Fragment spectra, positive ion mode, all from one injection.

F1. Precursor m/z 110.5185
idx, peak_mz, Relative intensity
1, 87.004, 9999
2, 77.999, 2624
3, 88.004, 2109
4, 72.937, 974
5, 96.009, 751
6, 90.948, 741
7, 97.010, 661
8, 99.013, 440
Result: No confident match or formula. Retention time: 363 s.

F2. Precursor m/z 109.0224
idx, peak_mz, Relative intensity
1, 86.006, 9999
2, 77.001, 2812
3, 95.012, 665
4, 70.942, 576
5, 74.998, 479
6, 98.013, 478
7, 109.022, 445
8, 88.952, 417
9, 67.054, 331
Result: No confident match or formula. Retention time: 368 s.

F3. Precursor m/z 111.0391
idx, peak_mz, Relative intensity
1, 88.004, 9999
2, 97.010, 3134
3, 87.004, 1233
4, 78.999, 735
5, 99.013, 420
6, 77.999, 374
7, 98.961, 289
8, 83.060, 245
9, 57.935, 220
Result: Unassigned. Retention time: 368 s.

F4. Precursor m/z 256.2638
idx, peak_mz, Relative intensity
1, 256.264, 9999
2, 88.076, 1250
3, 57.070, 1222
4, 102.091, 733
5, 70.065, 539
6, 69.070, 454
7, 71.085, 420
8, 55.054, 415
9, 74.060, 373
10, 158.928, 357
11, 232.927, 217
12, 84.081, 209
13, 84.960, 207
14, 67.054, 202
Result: Likely formula C16H33NO ([M+H]+, ion C16H34NO+). Retention time: 371 s.
Chance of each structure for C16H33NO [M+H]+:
  Palmitamide, CCCCCCCCCCCCCCCC(N)=O 0.19
  none of these 0.81
Annotated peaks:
  55.054 C4H7+
  57.070 C4H9+
  67.054 C5H7+
  69.070 C5H9+
  70.065 C4H8N+
  71.085 C5H11+
  74.060 C3H8NO+
  84.081 C5H10N+
  88.076 C4H10NO+
  102.091 C5H12NO+
  256.264 precursor

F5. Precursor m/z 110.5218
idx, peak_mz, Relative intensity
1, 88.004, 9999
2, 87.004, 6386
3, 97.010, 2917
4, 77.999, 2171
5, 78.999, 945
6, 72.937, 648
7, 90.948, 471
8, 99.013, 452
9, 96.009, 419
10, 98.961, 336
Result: Unknown. Retention time: 355 s.

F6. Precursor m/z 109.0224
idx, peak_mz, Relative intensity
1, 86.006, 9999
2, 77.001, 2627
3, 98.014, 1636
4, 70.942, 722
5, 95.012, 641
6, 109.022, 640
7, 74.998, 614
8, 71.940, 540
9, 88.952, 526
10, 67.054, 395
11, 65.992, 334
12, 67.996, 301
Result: No confident match or formula. Retention time: 357 s.

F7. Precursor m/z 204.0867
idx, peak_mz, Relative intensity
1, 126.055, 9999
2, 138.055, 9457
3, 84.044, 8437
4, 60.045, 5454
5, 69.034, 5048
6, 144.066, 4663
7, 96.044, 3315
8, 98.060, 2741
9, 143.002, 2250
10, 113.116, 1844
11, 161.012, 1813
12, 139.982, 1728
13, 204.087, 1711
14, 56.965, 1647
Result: The ion is C8H14NO5+. Retention time: 366 s.
Annotated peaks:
  60.045 C2H6NO+
  69.034 C4H5O+
  84.044 C4H6NO+
  96.044 C5H6NO+
  98.060 C5H8NO+
  126.055 C6H8NO2+ loss of C2H6O3
  138.055 C7H8NO2+ loss of CH6O3
  144.066 C6H10NO3+ loss of C2H4O2
  204.087 precursor

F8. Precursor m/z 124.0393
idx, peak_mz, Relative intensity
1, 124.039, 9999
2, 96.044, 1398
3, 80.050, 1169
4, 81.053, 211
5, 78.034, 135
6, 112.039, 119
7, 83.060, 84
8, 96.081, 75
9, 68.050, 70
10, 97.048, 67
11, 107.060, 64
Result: The ion is C6H6NO2+. Likely class: Pyridines and derivatives. Retention time: 371 s.
Annotated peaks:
  68.050 C4H6N+ loss of C2O2
  78.034 C5H4N+ loss of CH2O2
  80.050 C5H6N+ loss of CO2
  96.044 C5H6NO+ loss of CO
  124.039 precursor

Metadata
Sample origin: Mus musculus
Acquired on: Q Exactive
Setting: 5 cm from anus
Material: large intestine tissue
Method: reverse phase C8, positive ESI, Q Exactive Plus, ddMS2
Time: 12 days post infection
Treatment: Trypanosoma cruzi infection
Health: Chagas disease
Data set: Mice GIMap Large-Intestine Positive
